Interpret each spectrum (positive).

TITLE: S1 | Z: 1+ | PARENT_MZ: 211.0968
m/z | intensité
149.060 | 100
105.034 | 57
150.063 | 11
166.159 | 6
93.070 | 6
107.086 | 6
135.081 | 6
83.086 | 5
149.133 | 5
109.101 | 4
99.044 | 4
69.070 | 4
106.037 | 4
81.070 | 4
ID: Likely formula C11H14O4 ([M+H]+, ion C11H15O4+). (p = 0.95). tR 3.5 min.
Assigned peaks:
  149.060: C9H9O2+ loss of C2H6O2
  135.081: C9H11O+ loss of C2H4O3
  109.101: C8H13+ loss of C3H2O4
  107.086: C8H11+ loss of C3H4O4
  105.034: C7H5O+ loss of C4H10O3
  99.044: C5H7O2+ loss of C6H8O2
  93.070: C7H9+ loss of C4H6O4
  83.086: C6H11+ loss of C5H4O4
  69.070: C5H9+ loss of C6H6O4
Possible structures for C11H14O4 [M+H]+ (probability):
  0.52 2-(2-Hydroxyethoxy)ethyl benzoate, O=C(OCCOCCO)c1ccccc1
  0.48 none of these

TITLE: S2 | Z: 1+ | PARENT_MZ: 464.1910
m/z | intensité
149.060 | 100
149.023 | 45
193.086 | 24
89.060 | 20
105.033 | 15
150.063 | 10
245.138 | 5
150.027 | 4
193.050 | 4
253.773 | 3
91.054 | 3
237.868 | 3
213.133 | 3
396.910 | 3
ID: Likely formula C23H26O9 ([M+NH4]+, ion C23H30NO9+). (p = 0.99). tR 4.3 min.
Assigned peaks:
  245.138: C12H21O5+
  193.086: C11H13O3+
  193.050: C10H9O4+
  149.060: C9H9O2+
  149.023: C8H5O3+
  105.033: C7H5O+
  89.060: C4H9O2+
Possible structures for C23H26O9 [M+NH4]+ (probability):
  0.23 O=C(OCCOCCOC(=O)c1ccccc1C(=O)OCCOCCO)c1ccccc1 (in silico)
  0.77 none of these

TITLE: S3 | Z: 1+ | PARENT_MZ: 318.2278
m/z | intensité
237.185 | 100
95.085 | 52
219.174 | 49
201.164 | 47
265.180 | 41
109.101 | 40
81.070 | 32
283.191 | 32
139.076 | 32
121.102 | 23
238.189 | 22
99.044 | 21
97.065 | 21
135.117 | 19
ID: Likely formula C16H28O5 ([M+NH4]+, ion C16H32NO5+). (p = 0.96). tR 4.0 min.
Assigned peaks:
  283.191: C16H27O4+ loss of H2O + NH3
  265.180: C16H25O3+ loss of 2 H2O + NH3
  237.185: C15H25O2+ loss of CH7NO3
  219.174: C15H23O+ loss of CH9NO4
  201.164: C15H21+ loss of CH11NO5
  139.076: C8H11O2+ loss of C8H21NO3
  135.117: C10H15+ loss of C6H17NO5
  121.102: C9H13+ loss of C7H19NO5
  109.101: C8H13+
  99.044: C5H7O2+
  97.065: C6H9O+
  95.085: C7H11+
  81.070: C6H9+

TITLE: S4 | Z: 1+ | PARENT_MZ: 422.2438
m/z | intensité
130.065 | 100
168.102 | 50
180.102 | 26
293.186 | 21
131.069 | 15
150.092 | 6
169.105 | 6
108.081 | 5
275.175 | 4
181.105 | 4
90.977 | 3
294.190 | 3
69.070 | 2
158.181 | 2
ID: Likely formula C25H31N3O3 ([M+H]+, ion C25H32N3O3+). (p = 0.90). tR 4.2 min.
Assigned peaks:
  293.186: C16H25N2O3+ loss of C9H7N
  275.175: C16H23N2O2+ loss of C9H9NO
  180.102: C10H14NO2+
  168.102: C9H14NO2+
  150.092: C9H12NO+
  130.065: C9H8N+
  108.081: C7H10N+

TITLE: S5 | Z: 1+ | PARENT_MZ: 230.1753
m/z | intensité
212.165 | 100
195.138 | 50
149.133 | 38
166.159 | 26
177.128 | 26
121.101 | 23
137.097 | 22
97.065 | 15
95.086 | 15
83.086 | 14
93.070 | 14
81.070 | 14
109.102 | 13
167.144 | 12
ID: Likely formula C12H23NO3 ([M+H]+, ion C12H24NO3+). (p = 0.94). tR 3.6 min.
Assigned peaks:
  212.165: C12H22NO2+ loss of H2O
  195.138: C12H19O2+ loss of H2O + NH3
  177.128: C12H17O+ loss of 2 H2O + NH3
  167.144: C11H19O+ loss of CH5NO2
  166.159: C11H20N+ loss of CH2O2 + H2O
  149.133: C11H17+ loss of CH7NO3
  137.097: C9H13O+ loss of C3H11NO2
  121.101: C9H13+ loss of C3H11NO3
  109.102: C8H13+ loss of C4H11NO3
  97.065: C6H9O+ loss of C6H15NO2
  95.086: C7H11+ loss of C5H13NO3
  93.070: C7H9+ loss of C5H15NO3
  83.086: C6H11+ loss of C6H13NO3
  81.070: C6H9+ loss of C6H15NO3
Possible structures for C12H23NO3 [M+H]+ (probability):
  0.21 12-amino-12-oxododecanoic acid, NC(=O)CCCCCCCCCCC(=O)O (in silico)
  0.79 none of these

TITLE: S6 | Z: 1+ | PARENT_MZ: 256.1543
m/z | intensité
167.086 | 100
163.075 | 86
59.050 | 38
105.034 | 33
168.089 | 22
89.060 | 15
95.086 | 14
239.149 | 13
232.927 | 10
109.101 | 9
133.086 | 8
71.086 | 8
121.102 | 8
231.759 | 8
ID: Likely formula C13H18O4 ([M+NH4]+, ion C13H22NO4+). (p = 0.93). tR 4.0 min.
Assigned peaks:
  167.086: C13H11+ loss of H11NO4
  163.075: C10H11O2+ loss of C3H11NO2
  133.086: C6H13O3+ loss of C7H9NO
  121.102: C9H13+ loss of C4H9NO4
  109.101: C8H13+ loss of C5H9NO4
  105.034: C7H5O+ loss of C6H17NO3
  95.086: C7H11+ loss of C6H11NO4
  89.060: C4H9O2+ loss of C9H13NO2
  71.086: C5H11+ loss of C8H11NO4
  59.050: C3H7O+ loss of C10H15NO3
Possible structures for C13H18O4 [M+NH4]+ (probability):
  0.14 1-(2-hydroxypropoxy)propan-2-yl benzoate, CC(O)COCC(C)OC(=O)c1ccccc1
  0.09 1-(1-hydroxypropan-2-yloxy)propan-2-yl benzoate, CC(CO)OCC(C)OC(=O)c1ccccc1
  0.05 2-(2-hydroxypropoxy)propyl benzoate, CC(O)COC(C)COC(=O)c1ccccc1
  0.04 2-(1-hydroxypropan-2-yloxy)propyl benzoate, CC(CO)OC(C)COC(=O)c1ccccc1
  0.03 3-(3-hydroxypropoxy)propyl benzoate, O=C(OCCCOCCCO)c1ccccc1
  0.65 none of these

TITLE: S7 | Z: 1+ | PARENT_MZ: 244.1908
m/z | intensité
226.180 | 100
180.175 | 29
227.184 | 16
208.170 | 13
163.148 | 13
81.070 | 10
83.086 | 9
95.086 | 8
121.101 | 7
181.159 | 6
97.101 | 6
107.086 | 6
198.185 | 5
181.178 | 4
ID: Likely formula C13H25NO3 ([M+H]+, ion C13H26NO3+). (p = 0.98). tR 3.8 min.
Assigned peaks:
  226.180: C13H24NO2+ loss of H2O
  208.170: C13H22NO+ loss of 2 H2O
  198.185: C12H24NO+ loss of CH2O2
  181.159: C12H21O+ loss of CH5NO2
  180.175: C12H22N+ loss of CH2O2 + H2O
  163.148: C12H19+ loss of CH7NO3
  121.101: C9H13+ loss of C4H13NO3
  107.086: C8H11+ loss of C5H15NO3
  97.101: C7H13+ loss of C6H13NO3
  95.086: C7H11+ loss of C6H15NO3
  83.086: C6H11+ loss of C7H15NO3
  81.070: C6H9+ loss of C7H17NO3
Possible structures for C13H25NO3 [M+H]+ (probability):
  0.21 13-amino-13-oxotridecanoic acid, NC(=O)CCCCCCCCCCCC(=O)O (in silico)
  0.79 none of these

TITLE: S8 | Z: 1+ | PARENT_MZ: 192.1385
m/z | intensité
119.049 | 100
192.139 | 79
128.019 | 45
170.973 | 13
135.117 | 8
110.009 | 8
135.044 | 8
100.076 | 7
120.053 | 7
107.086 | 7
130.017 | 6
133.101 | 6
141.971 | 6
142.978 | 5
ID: Ion formula C12H18NO+; adduct and structure open. Likely class: Benzene and substituted derivatives. (p = 1.00). tR 4.0 min.
Assigned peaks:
  192.139: C12H18NO+ precursor
  135.117: C10H15+ loss of C2H3NO
  133.101: C10H13+ loss of C2H5NO
  119.049: C8H7O+ loss of C4H11N
  107.086: C8H11+ loss of C4H7NO
  100.076: C5H10NO+ loss of C7H8

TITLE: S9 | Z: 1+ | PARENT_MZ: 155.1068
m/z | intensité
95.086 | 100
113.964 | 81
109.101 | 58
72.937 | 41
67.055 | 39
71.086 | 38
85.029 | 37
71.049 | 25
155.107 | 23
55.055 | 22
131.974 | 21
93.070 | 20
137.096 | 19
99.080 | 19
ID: Ion formula C9H15O2+; adduct and structure open. (p = 1.00). tR 3.6 min.
Assigned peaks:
  155.107: C9H15O2+ precursor
  137.096: C9H13O+ loss of H2O
  109.101: C8H13+ loss of CH2O2
  99.080: C6H11O+ loss of C3H4O
  95.086: C7H11+ loss of C2H4O2
  93.070: C7H9+ loss of C2H6O2
  85.029: C4H5O2+ loss of C5H10
  71.086: C5H11+ loss of C4H4O2
  71.049: C4H7O+ loss of C5H8O
  67.055: C5H7+ loss of C4H8O2
  55.055: C4H7+ loss of C5H8O2
Possible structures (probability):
  0.10 5-pentyl-3H-furan-2-one, CCCCCC1=CCC(=O)O1 as [M+H]+
  0.06 4-oxononanoic acid, CCCCCC(=O)CCC(=O)O as [M+H-H2O]+
  0.84 none of these

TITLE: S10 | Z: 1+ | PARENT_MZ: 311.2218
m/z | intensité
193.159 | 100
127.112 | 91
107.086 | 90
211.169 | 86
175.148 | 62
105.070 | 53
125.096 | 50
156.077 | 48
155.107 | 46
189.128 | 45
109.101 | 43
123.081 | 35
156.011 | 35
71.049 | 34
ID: Ion formula C18H31O4+; adduct and structure open. (p = 1.00). tR 3.5 min.
Assigned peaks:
  211.169: C13H23O2+ loss of C5H8O2
  193.159: C13H21O+ loss of C5H10O3
  175.148: C13H19+ loss of C5H12O4
  155.107: C9H15O2+ loss of C9H16O2
  127.112: C8H15O+ loss of C10H16O3
  125.096: C8H13O+ loss of C10H18O3
  123.081: C8H11O+ loss of C10H20O3
  109.101: C8H13+
  107.086: C8H11+
  105.070: C8H9+
  71.049: C4H7O+

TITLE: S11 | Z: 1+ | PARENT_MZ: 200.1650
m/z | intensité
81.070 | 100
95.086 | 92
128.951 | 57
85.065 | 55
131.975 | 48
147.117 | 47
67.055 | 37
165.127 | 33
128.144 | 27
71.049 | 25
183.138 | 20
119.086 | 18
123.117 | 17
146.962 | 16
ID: Ion formula C11H22NO2+; adduct and structure open. (p = 0.96). tR 3.5 min.
Assigned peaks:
  183.138: C11H19O2+ loss of NH3
  165.127: C11H17O+ loss of H2O + NH3
  147.117: C11H15+ loss of 2 H2O + NH3
  123.117: C9H15+ loss of C2H7NO2
  119.086: C9H11+ loss of C2H11NO2
  95.086: C7H11+ loss of C4H11NO2
  85.065: C5H9O+ loss of C6H13NO
  81.070: C6H9+ loss of C5H13NO2
  71.049: C4H7O+ loss of C7H15NO
  67.055: C5H7+ loss of C6H15NO2

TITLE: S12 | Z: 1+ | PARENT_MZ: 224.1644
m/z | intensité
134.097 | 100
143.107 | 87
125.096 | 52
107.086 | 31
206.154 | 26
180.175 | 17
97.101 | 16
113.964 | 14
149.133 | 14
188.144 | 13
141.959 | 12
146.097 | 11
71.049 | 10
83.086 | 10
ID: Ion formula C13H22NO2+; adduct and structure open. (p = 1.00). tR 3.8 min.
Assigned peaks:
  206.154: C13H20NO+ loss of H2O
  188.144: C13H18N+ loss of 2 H2O
  180.175: C12H22N+ loss of CO2
  149.133: C11H17+ loss of C2H5NO2
  146.097: C10H12N+ loss of C3H10O2
  143.107: C8H15O2+ loss of C5H7N
  134.097: C9H12N+ loss of C4H10O2
  125.096: C8H13O+ loss of C5H9NO
  107.086: C8H11+ loss of C5H11NO2
  97.101: C7H13+ loss of C6H9NO2
  83.086: C6H11+ loss of C7H11NO2
  71.049: C4H7O+ loss of C9H15NO

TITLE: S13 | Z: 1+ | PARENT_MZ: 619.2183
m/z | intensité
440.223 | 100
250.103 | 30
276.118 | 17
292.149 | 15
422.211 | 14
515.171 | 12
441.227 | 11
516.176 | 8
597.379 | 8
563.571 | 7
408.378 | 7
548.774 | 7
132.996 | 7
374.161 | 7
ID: Not annotated. tR 4.2 min.

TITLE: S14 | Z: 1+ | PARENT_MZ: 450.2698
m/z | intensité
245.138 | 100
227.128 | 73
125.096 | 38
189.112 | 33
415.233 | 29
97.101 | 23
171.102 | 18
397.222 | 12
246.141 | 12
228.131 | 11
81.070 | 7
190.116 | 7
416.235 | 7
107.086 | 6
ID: Ion formula probably C21H40NO9+. tR 4.0 min.
Assigned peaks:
  415.233: C21H35O8+ loss of H2O + NH3
  397.222: C21H33O7+ loss of 2 H2O + NH3
  245.138: C12H21O5+
  227.128: C12H19O4+
  189.112: C9H17O4+
  171.102: C9H15O3+
  125.096: C8H13O+
  107.086: C8H11+
  97.101: C7H13+
  81.070: C6H9+

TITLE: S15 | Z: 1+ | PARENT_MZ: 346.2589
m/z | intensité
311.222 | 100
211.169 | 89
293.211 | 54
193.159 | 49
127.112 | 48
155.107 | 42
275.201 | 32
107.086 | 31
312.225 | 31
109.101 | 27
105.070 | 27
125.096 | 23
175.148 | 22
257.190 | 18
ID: Likely formula C18H32O5 ([M+NH4]+, ion C18H36NO5+). (p = 0.91). tR 3.6 min.
Assigned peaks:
  311.222: C18H31O4+ loss of H2O + NH3
  293.211: C18H29O3+ loss of 2 H2O + NH3
  275.201: C18H27O2+ loss of H9NO3
  257.190: C18H25O+ loss of H11NO4
  211.169: C13H23O2+ loss of C5H13NO3
  175.148: C13H19+ loss of C5H17NO5
  155.107: C9H15O2+ loss of C9H21NO3
  127.112: C8H15O+
  125.096: C8H13O+
  109.101: C8H13+
  107.086: C8H11+
  105.070: C8H9+

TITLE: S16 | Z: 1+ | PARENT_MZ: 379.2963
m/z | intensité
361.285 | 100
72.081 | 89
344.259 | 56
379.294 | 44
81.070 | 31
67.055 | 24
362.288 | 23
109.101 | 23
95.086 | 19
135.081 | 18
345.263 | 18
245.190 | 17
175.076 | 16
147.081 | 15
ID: Likely formula C22H38N2O3 ([M+H]+, ion C22H39N2O3+). (p = 0.71). tR 3.9 min.
Assigned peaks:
  379.294: C22H39N2O3+ precursor
  361.285: C22H37N2O2+ loss of H2O
  344.259: C22H34NO2+ loss of H2O + NH3
  245.190: C17H25O+ loss of C5H14N2O2
  175.076: C11H11O2+
  147.081: C10H11O+
  135.081: C9H11O+
  109.101: C8H13+
  95.086: C7H11+
  81.070: C6H9+
  72.081: C4H10N+
  67.055: C5H7+

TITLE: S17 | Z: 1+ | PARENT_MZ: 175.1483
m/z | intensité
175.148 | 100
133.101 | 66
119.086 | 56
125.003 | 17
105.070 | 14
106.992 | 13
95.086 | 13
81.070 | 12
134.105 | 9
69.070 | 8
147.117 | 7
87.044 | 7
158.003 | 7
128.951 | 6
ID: Ion formula C13H19+; adduct and structure open. (p = 1.00). tR 3.7 min.
Assigned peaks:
  175.148: C13H19+ precursor
  147.117: C11H15+ loss of C2H4
  133.101: C10H13+ loss of C3H6
  119.086: C9H11+ loss of C4H8
  105.070: C8H9+ loss of C5H10
  95.086: C7H11+ loss of C6H8
  81.070: C6H9+ loss of C7H10
  69.070: C5H9+ loss of C8H10

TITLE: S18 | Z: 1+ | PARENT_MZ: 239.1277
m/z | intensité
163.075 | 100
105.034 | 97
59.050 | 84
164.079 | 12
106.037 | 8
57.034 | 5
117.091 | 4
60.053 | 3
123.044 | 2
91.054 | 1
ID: Likely formula C13H18O4 ([M+H]+, ion C13H19O4+). (p = 0.99). tR 3.9 min.
Assigned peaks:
  163.075: C10H11O2+ loss of C3H8O2
  117.091: C6H13O2+ loss of C7H6O2
  105.034: C7H5O+ loss of C6H14O3
  59.050: C3H7O+ loss of C10H12O3
  57.034: C3H5O+ loss of C10H14O3
Possible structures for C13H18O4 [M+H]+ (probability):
  0.05 1-(1-hydroxypropan-2-yloxy)propan-2-yl benzoate, CC(CO)OCC(C)OC(=O)c1ccccc1
  0.04 3-(3-hydroxypropoxy)propyl benzoate, O=C(OCCCOCCCO)c1ccccc1
  0.03 1-(2-hydroxypropoxy)propan-2-yl benzoate, CC(O)COCC(C)OC(=O)c1ccccc1
  0.88 none of these

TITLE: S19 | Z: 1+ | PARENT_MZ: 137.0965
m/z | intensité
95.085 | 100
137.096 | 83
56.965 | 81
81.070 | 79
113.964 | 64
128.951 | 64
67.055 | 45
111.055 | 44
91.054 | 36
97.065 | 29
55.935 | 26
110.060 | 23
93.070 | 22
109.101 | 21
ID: Likely formula C9H12O ([M+H]+, ion C9H13O+). (p = 0.92). tR 3.6 min.
Assigned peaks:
  137.096: C9H13O+ precursor
  109.101: C8H13+ loss of CO
  97.065: C6H9O+ loss of C3H4
  95.085: C7H11+ loss of C2H2O
  93.070: C7H9+ loss of C2H4O
  91.054: C7H7+ loss of C2H6O
  81.070: C6H9+ loss of C3H4O
  67.055: C5H7+ loss of C4H6O

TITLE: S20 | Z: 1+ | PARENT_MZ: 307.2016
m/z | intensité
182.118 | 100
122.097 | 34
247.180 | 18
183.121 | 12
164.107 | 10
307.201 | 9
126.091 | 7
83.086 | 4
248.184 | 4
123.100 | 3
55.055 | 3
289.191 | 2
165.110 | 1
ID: Ion formula probably C17H27N2O3+. (p = 0.51). tR 3.7 min.
Assigned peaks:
  307.201: C17H27N2O3+ precursor
  247.180: C15H23N2O+ loss of C2H4O2
  182.118: C10H16NO2+ loss of C7H11NO
  164.107: C10H14NO+ loss of C7H13NO2
  126.091: C7H12NO+ loss of C10H15NO2
  122.097: C8H12N+ loss of C9H15NO3
  83.086: C6H11+

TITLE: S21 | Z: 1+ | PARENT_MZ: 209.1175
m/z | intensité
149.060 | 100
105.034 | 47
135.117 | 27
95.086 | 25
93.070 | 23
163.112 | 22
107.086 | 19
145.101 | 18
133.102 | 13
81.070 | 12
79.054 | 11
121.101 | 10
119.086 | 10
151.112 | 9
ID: Ion formula C12H17O3+; adduct and structure open. (p = 1.00). tR 3.5 min.
Assigned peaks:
  163.112: C11H15O+ loss of CH2O2
  151.112: C10H15O+ loss of C2H2O2
  149.060: C9H9O2+ loss of C3H8O
  145.101: C11H13+ loss of CH2O2 + H2O
  135.117: C10H15+ loss of C2H2O3
  133.102: C10H13+ loss of C2H4O3
  121.101: C9H13+ loss of C3H4O3
  119.086: C9H11+ loss of C3H6O3
  107.086: C8H11+ loss of C4H6O3
  105.034: C7H5O+ loss of C5H12O2
  95.086: C7H11+ loss of C5H6O3
  93.070: C7H9+ loss of C5H8O3
  81.070: C6H9+ loss of C6H8O3
  79.054: C6H7+ loss of C6H10O3

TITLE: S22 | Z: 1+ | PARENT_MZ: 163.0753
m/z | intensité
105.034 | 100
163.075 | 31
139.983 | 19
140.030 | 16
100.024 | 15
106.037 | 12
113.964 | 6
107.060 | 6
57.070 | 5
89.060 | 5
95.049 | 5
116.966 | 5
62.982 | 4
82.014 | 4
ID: Ion formula C10H11O2+; adduct and structure open. May be an in-source fragment. (p = 0.94). tR 4.1 min.
Assigned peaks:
  163.075: C10H11O2+ precursor
  105.034: C7H5O+ loss of C3H6O
  95.049: C6H7O+ loss of C4H4O

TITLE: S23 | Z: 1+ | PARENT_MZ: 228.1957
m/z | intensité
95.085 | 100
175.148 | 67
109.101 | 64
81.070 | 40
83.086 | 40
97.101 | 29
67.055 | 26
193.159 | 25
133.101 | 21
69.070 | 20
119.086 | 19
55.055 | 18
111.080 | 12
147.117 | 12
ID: Ion formula C13H26NO2+; adduct and structure open. Likely class: Fatty Acyls. (p = 1.00). tR 4.2 min.
Assigned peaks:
  193.159: C13H21O+ loss of H2O + NH3
  175.148: C13H19+ loss of 2 H2O + NH3
  147.117: C11H15+ loss of C2H11NO2
  133.101: C10H13+ loss of C3H13NO2
  119.086: C9H11+ loss of C4H15NO2
  111.080: C7H11O+ loss of C6H15NO
  109.101: C8H13+ loss of C5H13NO2
  97.101: C7H13+ loss of C6H13NO2
  95.085: C7H11+ loss of C6H15NO2
  83.086: C6H11+ loss of C7H15NO2
  81.070: C6H9+ loss of C7H17NO2
  69.070: C5H9+ loss of C8H17NO2
  67.055: C5H7+ loss of C8H19NO2
  55.055: C4H7+ loss of C9H19NO2

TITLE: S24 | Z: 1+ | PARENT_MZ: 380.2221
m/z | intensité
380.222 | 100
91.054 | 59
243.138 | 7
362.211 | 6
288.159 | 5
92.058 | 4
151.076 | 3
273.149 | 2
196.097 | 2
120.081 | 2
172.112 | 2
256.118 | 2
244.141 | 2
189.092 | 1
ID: donepezil, C24H29NO3, [M+H]+, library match (level 2). SMILES c1ccccc1CN1CCC(CC2Cc3cc(OC)c(OC)cc3C2=O)CC1. tR 3.3 min.
Assigned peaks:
  380.222: C24H30NO3+ precursor
  362.211: C24H28NO2+ loss of H2O
  288.159: C17H22NO3+ (piece *N1CCC(CC2Cc3cc(OC)c(OC)cc3C2=O)CC1)
  273.149: C17H21O3+ loss of C7H9N
  243.138: C16H19O2+ loss of C8H11NO
  189.092: C12H13O2+ loss of C12H17NO
  172.112: C12H14N+
  151.076: C9H11O2+
  120.081: C8H10N+
  91.054: C7H7+ benzyl/tropylium

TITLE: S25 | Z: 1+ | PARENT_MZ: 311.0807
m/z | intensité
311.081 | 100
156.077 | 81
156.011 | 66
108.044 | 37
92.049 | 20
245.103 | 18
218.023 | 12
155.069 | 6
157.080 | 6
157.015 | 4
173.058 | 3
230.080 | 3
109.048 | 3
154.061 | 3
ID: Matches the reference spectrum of Sulfadimethoxine. Formula C12H14N4O4S, ion [M+H]+, structure COc1cc(NS(=O)(=O)c2ccc(N)cc2)nc(OC)n1. The spectrum does not separate it from Sulfadoxine (COc1ncnc(NS(=O)(=O)c2ccc(N)cc2)c1OC). tR 3.4 min.
Assigned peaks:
  311.081: C12H15N4O4S+ precursor
  245.103: C12H13N4O2+ loss of H2O2S
  218.023: C6H8N3O4S+ loss of C6H7N
  156.077: C6H10N3O2+ loss of C6H5NO2S
  156.011: C6H6NO2S+ loss of C6H9N3O2
  154.061: C6H8N3O2+ loss of C6H7NO2S
  108.044: C6H6NO+
  92.049: C6H6N+

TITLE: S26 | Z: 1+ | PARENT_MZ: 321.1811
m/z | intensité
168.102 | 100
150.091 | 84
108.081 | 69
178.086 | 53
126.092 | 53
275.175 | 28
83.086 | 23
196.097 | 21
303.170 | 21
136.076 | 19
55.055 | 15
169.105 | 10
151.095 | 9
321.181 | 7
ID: Likely formula C17H24N2O4 ([M+H]+, ion C17H25N2O4+). (p = 0.92). tR 3.3 min.
Assigned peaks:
  321.181: C17H25N2O4+ precursor
  303.170: C17H23N2O3+ loss of H2O
  275.175: C16H23N2O2+ loss of CH2O2
  196.097: C10H14NO3+ loss of C7H11NO
  178.086: C10H12NO2+ loss of C7H13NO2
  168.102: C9H14NO2+ loss of C8H11NO2
  150.091: C9H12NO+ loss of C8H13NO3
  136.076: C8H10NO+ loss of C9H15NO3
  126.092: C7H12NO+ loss of C10H13NO3
  108.081: C7H10N+
  83.086: C6H11+
  55.055: C4H7+

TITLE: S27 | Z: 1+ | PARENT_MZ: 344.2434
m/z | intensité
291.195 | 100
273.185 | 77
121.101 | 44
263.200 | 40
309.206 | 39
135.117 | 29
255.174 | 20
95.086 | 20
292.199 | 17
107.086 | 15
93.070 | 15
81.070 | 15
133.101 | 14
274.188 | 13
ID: Likely formula C18H30O5 ([M+NH4]+, ion C18H34NO5+). (p = 0.99). tR 4.4 min.
Assigned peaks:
  309.206: C18H29O4+ loss of H2O + NH3
  291.195: C18H27O3+ loss of 2 H2O + NH3
  273.185: C18H25O2+ loss of H9NO3
  263.200: C17H27O2+ loss of CH7NO3
  255.174: C18H23O+ loss of H11NO4
  135.117: C10H15+
  133.101: C10H13+
  121.101: C9H13+
  107.086: C8H11+
  95.086: C7H11+
  93.070: C7H9+
  81.070: C6H9+

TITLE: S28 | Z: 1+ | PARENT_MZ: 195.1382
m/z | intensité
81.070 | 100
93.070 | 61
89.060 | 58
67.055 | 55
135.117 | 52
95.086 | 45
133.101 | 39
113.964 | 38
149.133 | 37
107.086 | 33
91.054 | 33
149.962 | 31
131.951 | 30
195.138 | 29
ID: Ion formula C12H19O2+; adduct and structure open. (p = 1.00). tR 3.9 min.
Assigned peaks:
  195.138: C12H19O2+ precursor
  149.133: C11H17+ loss of CH2O2
  135.117: C10H15+ loss of C2H4O2
  133.101: C10H13+ loss of C2H6O2
  107.086: C8H11+ loss of C4H8O2
  95.086: C7H11+ loss of C5H8O2
  93.070: C7H9+ loss of C5H10O2
  91.054: C7H7+ loss of C5H12O2
  81.070: C6H9+ loss of C6H10O2
  67.055: C5H7+ loss of C7H12O2

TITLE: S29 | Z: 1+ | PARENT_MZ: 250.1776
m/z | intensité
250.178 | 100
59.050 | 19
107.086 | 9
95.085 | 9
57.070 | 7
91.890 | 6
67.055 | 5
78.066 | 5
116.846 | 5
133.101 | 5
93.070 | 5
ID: Ion formula C13H25NNaO2+; adduct and structure open. Another ion of the same compound would help confirm this. (p = 0.91). tR 4.3 min.
Assigned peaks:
  250.178: C13H25NNaO2+ precursor
  133.101: C10H13+ loss of C3H12NNaO2
  107.086: C8H11+ loss of C5H14NNaO2
  95.085: C7H11+ loss of C6H14NNaO2
  93.070: C7H9+ loss of C6H16NNaO2
  67.055: C5H7+ loss of C8H18NNaO2
  59.050: C3H7O+ loss of C10H18NNaO
  57.070: C4H9+ loss of C9H16NNaO2

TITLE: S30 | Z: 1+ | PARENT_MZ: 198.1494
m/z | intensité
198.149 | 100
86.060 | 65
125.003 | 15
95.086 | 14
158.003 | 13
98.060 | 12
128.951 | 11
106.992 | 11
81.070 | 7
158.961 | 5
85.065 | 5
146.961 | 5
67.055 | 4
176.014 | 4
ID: Ion formula C11H20NO2+; adduct and structure open. (p = 0.99). tR 3.5 min.
Assigned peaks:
  198.149: C11H20NO2+ precursor
  98.060: C5H8NO+ loss of C6H12O
  95.086: C7H11+ loss of C4H9NO2
  86.060: C4H8NO+ loss of C7H12O
  85.065: C5H9O+ loss of C6H11NO
  81.070: C6H9+ loss of C5H11NO2
  67.055: C5H7+ loss of C6H13NO2

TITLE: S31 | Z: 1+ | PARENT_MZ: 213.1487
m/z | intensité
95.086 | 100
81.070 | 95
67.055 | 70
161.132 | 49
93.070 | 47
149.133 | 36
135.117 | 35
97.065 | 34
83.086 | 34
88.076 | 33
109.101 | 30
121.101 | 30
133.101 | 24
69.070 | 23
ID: Ion formula C12H21O3+; adduct and structure open. (p = 1.00). tR 3.9 min.
Assigned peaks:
  149.133: C11H17+ loss of CH2O2 + H2O
  135.117: C10H15+ loss of C2H6O3
  133.101: C10H13+ loss of C2H8O3
  121.101: C9H13+ loss of C3H8O3
  109.101: C8H13+ loss of C4H8O3
  97.065: C6H9O+ loss of C6H12O2
  95.086: C7H11+ loss of C5H10O3
  93.070: C7H9+ loss of C5H12O3
  83.086: C6H11+ loss of C6H10O3
  81.070: C6H9+ loss of C6H12O3
  69.070: C5H9+ loss of C7H12O3
  67.055: C5H7+ loss of C7H14O3
Possible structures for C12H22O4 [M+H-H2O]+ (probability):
  0.13 Dodecanedioic acid, O=C(O)CCCCCCCCCCC(=O)O
  0.87 none of these

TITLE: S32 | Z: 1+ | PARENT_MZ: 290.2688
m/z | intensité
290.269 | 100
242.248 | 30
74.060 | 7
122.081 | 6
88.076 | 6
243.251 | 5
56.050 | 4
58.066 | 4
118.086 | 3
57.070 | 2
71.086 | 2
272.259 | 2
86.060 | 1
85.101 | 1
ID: Ion formula C16H36NO3+; adduct and structure open. (p = 0.99). tR 4.3 min.
Assigned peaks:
  290.269: C16H36NO3+ precursor
  272.259: C16H34NO2+ loss of H2O
  242.248: C15H32NO+ loss of CH4O2
  122.081: C4H12NO3+ loss of C12H24
  118.086: C5H12NO2+ loss of C11H24O
  88.076: C4H10NO+
  86.060: C4H8NO+
  74.060: C3H8NO+
  71.086: C5H11+
  58.066: C3H8N+
  57.070: C4H9+
  56.050: C3H6N+

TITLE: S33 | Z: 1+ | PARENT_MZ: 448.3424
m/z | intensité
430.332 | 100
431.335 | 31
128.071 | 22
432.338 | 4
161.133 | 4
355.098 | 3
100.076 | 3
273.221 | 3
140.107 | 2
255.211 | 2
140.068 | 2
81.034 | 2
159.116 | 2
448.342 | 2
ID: Ion formula C27H46NO4+; adduct and structure open. (p = 1.00). tR 3.4 min.
Assigned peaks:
  448.342: C27H46NO4+ precursor
  430.332: C27H44NO3+ loss of H2O
  128.071: C6H10NO2+
